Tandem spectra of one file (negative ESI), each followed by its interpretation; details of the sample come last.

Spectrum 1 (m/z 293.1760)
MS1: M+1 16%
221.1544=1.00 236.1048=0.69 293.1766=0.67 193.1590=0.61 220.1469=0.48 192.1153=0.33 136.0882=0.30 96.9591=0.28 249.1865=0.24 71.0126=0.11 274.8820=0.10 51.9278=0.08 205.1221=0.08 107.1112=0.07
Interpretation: The ion is best explained as C17H25O4-. Elutes at 2.7 min. Energy setting: 40.
Peak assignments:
- m/z 293.1766 C17H25O4- (precursor)
- m/z 249.1865 C16H25O2-
- m/z 236.1048 C13H16O4-•
- m/z 221.1544 C14H21O2-
- m/z 220.1469 C14H20O2-•
- m/z 193.1590 C13H21O-
- m/z 192.1153 C12H16O2-•

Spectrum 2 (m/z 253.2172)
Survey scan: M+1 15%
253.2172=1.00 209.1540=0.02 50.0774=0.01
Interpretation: Composition C16H29O2-; not identified further. (p = 1.00). Elutes at 2.8 min. Energy setting: 40.
Peak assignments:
- m/z 253.2172 C16H29O2- (precursor)
- m/z 209.1540 C13H21O2-

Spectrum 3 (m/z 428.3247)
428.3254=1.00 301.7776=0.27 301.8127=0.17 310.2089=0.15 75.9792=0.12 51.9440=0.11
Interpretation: No annotation. Elutes at 2.9 min. Energy setting: 40.

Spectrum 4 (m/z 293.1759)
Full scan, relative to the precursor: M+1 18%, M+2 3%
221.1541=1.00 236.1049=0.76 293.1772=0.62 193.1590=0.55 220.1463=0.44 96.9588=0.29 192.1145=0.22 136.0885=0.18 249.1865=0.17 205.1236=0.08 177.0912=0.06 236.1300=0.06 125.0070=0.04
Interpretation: Level 4: C17H25O4-. Elutes at 3.0 min. Energy setting: 40.
Peak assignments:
- m/z 293.1772 C17H25O4- (precursor)
- m/z 249.1865 C16H25O2-
- m/z 236.1049 C13H16O4-•
- m/z 221.1541 C14H21O2-
- m/z 220.1463 C14H20O2-•
- m/z 205.1236 C13H17O2-
- m/z 193.1590 C13H21O-
- m/z 192.1145 C12H16O2-•
- m/z 177.0912 C11H13O2-
- m/z 136.0885 C9H12O-•

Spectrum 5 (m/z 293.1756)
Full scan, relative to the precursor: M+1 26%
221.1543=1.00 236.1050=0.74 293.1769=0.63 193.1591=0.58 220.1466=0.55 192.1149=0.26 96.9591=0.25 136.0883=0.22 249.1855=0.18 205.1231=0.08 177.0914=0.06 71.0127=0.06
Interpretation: Formula only (level 4): ion C17H25O4-; adduct uncertain. Elutes at 3.0 min. Energy setting: 40.
Peak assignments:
- m/z 293.1769 C17H25O4- (precursor)
- m/z 249.1855 C16H25O2-
- m/z 236.1050 C13H16O4-•
- m/z 221.1543 C14H21O2-
- m/z 220.1466 C14H20O2-•
- m/z 205.1231 C13H17O2-
- m/z 193.1591 C13H21O-
- m/z 192.1149 C12H16O2-•
- m/z 177.0914 C11H13O2-
- m/z 136.0883 C9H12O-•

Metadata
Species: Homo sapiens
Acquired on: Thermo Q Exactive HF hybrid Orbitrap
Sample: strain: A549; treatment: mock infection (DMEM only); time: 4 days; material: A549 cells
Data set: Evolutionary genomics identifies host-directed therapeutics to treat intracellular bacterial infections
